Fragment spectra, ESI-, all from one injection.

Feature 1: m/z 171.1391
{60.8957; 0.01 / 88.9703; 0.02 / 96.9599; 0.03 / 127.0763; 0.05 [C7H11O2- loss of C3H8] / 127.1129; 0.02 [C8H15O- loss of C2H4O] / 171.1391; 1.00 [C10H19O2- precursor]}
Best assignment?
Ion C10H19O2-, likely [M-H]- of C10H20O2; structure open. Confidence 0.99. RT = 713 s CE 40.

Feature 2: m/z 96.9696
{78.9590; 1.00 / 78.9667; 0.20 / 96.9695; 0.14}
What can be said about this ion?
Unassigned. RT = 733 s CE 40.

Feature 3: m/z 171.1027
{52.9901; 0.07 / 55.0185; 0.07 [C3H3O- loss of C6H12O2] / 59.0134; 0.12 [C2H3O2- loss of C7H12O] / 78.9588; 0.18 / 96.9598; 0.33 / 127.0766; 0.44 [C7H11O2- loss of C2H4O] / 127.1133; 0.14 [C8H15O- loss of CO2] / 166.9892; 0.09 / 171.1037; 1.00 [C9H15O3- precursor]}
Identity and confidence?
The ion is C9H15O3-. Confidence 0.99. RT = 733 s CE 40.

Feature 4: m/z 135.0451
{93.0346; 0.38 [C6H5O- loss of C2H2O] / 106.0717; 0.33 / 107.0498; 0.44 [C7H7O- loss of CO] / 135.0447; 1.00 [C8H7O2- precursor]}
Annotation?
Ion C8H7O2-, likely [M-H]- of C8H8O2; structure open. Confidence 0.91. RT = 738 s CE 40.
Possible structures for C8H8O2 [M-H]- (probability): Phenylacetic acid, O=C(O)Cc1ccccc1, p=0.48 | 2'-Hydroxyacetophenone, CC(=O)c1ccccc1O, p=0.21 | 4-(oxiran-2-yl)phenol, Oc1ccc(C2CO2)cc1, p=0.07 | none of these, p=0.24

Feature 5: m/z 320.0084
{77.0777; 0.08 / 90.0398; 0.09 / 109.0289; 0.20 [C6H5O2-] / 153.0188; 0.23 [C7H5O4- loss of C3H5NO5S] / 166.0514; 0.13 [C8H8NO3- loss of C2H2O6S] / 178.0507; 0.86 [C9H8NO3- loss of CH2O6S] / 196.0622; 0.17 [C9H10NO4- loss of CO5S] / 210.0402; 0.11 [C9H8NO5- loss of CH2O4S] / 240.0514; 1.00 [C10H10NO6- loss of SO3] / 320.0102; 0.14 [C10H10NO9S- precursor]}
Identity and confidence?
Ion C10H10NO9S-, likely [M-H]- of C10H11NO9S; structure open. Confidence 0.99. RT = 738 s CE 40.
Possible structures for C10H11NO9S [M-H]- (probability): O=C(NC(CO)C(=O)O)c1cccc(OS(=O)(=O)O)c1O (in silico), p=0.08 | O=C(NC(CO)C(=O)O)c1cccc(O)c1OS(=O)(=O)O (in silico), p=0.04 | none of these, p=0.88

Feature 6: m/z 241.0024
{78.9592; 0.16 / 80.9652; 0.43 [HO3S- loss of C6H8O5] / 90.0572; 0.06 / 97.0296; 0.26 [C5H5O2- loss of CH4O6S] / 115.0400; 0.26 [C5H7O3- loss of CH2O5S] / 141.0192; 0.28 [C6H5O4- loss of H4O4S] / 159.0298; 0.18 [C6H7O5- loss of H2O3S] / 197.1546; 0.08 / 241.0027; 1.00 [C6H9O8S- precursor]}
Identity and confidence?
Ion C6H9O8S-, likely [M-H]- of C6H10O8S; structure open. Confidence 0.95. RT = 767 s CE 40.
Possible structures for C6H10O8S [M-H]- (probability): O=C(O)CC(O)(CCS(=O)(=O)O)C(=O)O (in silico), p=0.04 | 6-deoxy-6-sulfoglucono-1,5-lactone, O=C1OC(CS(=O)(=O)O)C(O)C(O)C1O, p=0.03 | 2-(2-hydroxyethyl)-2-sulfobutanedioic acid, O=C(O)CC(CCO)(C(=O)O)S(=O)(=O)O, p=0.03 | none of these, p=0.90

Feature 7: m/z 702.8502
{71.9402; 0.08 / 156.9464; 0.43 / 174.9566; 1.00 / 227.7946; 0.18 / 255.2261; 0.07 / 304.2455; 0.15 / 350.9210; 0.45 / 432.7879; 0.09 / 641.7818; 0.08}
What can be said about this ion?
Unassigned. RT = 793 s CE 40.

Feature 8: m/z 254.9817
{59.0135; 0.07 [C2H3O2- loss of C4H4O7S] / 71.0139; 0.11 [C3H3O2- loss of C3H4O7S] / 78.9589; 0.15 / 87.0088; 0.16 [C3H3O3- loss of C3H4O6S] / 96.9598; 0.03 / 99.0085; 0.03 / 112.9880; 0.06 [C4HO4- loss of C2H6O5S] / 115.0036; 0.44 [C4H3O4- loss of C2H4O5S] / 173.0090; 0.04 [C6H5O6- loss of H2O3S] / 175.0249; 1.00 [C6H7O6- loss of SO3] / 236.8705; 0.06 / 236.9233; 0.04 / 254.9818; 0.51 [C6H7O9S- precursor]}
Annotation?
Ion C6H7O9S-, likely [M-H]- of C6H8O9S; structure open. Confidence 0.99. RT = 795 s CE 40.
Possible structures for C6H8O9S [M-H]- (probability): ascorbic acid 2-sulfate, O=C1OC(C(O)CO)C(O)=C1OS(=O)(=O)O, p=0.11 | none of these, p=0.89

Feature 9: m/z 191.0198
{57.0344; 0.06 [C3H5O- loss of C3H2O6] / 85.0295; 0.28 [C4H5O2- loss of C2H2O5] / 87.0088; 0.45 [C3H3O3- loss of C3H4O4] / 111.0087; 1.00 [C5H3O3- loss of CH4O4] / 129.0193; 0.07 [C5H5O4- loss of CH2O3] / 191.0198; 0.15 [C6H7O7- precursor]}
What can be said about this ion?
Neutral formula C6H8O7 ([M-H]-); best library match Citric acid, SMILES O=C(O)CC(O)(CC(=O)O)C(=O)O. RT = 801 s CE 40.

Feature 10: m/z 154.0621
{51.9769; 0.03 / 67.0301; 0.04 [C3H3N2- loss of C3H5NO2] / 72.0088; 0.04 [C2H2NO2- loss of C4H6N2] / 80.0380; 0.08 [C4H4N2-•] / 81.0456; 0.08 [C4H5N2- (*Cc1cnc[nH]1)] / 85.0040; 0.03 / 93.0459; 0.56 [C5H5N2- loss of CH3NO2] / 108.0564; 0.06 [C5H6N3- loss of CH2O2] / 109.0414; 0.04 [C5H5N2O- loss of CH3NO] / 110.0722; 0.12 [C5H8N3- loss of CO2] / 136.0517; 0.07 [C6H6N3O- loss of H2O] / 137.0356; 0.35 [C6H5N2O2- loss of NH3] / 154.0623; 1.00 [C6H8N3O2- precursor]}
What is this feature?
[M-H]-, C6H9N3O2, NC(Cc1cnc[nH]1)C(=O)O, histidine [level 2]. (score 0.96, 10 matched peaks). RT = 839 s CE 40.

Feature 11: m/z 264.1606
{61.9468; 0.05 / 153.0073; 0.06 / 178.0508; 0.63 [C9H8NO3- loss of C6H14] / 179.0584; 0.07 [C9H9NO3-•] / 185.8438; 0.05 / 264.1604; 1.00 [C15H22NO3- precursor]}
Best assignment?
Ion C15H22NO3-, likely [M-H]- of C15H23NO3; structure open. Confidence 0.97. RT = 918 s CE 40.

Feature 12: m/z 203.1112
{70.1031; 0.24 / 72.0525; 0.24 / 72.9752; 1.00 [C2HOS- loss of C8H18O] / 90.9858; 1.00 [C2H3O2S- loss of C8H16] / 127.1126; 0.95 [C8H15O- loss of C2H4OS] / 129.1289; 0.34 [C8H17O- loss of C2H2OS] / 201.2435; 0.25 / 203.1114; 0.99 [C10H19O2S- precursor]}
What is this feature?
Ion C10H19O2S-, likely [M-H]- of C10H20O2S; structure open. Confidence 0.97. RT = 1035 s CE 40.

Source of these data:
Instrument: Thermo Q Exactive HF-X Orbitrap
This injection: method: negative ion data-dependent MS/MS; run type: pooled QC; chromatography: HILIC; SeQuant ZIC- pHILIC (150 x 2.1mm,5um); material: Blood (serum)
Dataset: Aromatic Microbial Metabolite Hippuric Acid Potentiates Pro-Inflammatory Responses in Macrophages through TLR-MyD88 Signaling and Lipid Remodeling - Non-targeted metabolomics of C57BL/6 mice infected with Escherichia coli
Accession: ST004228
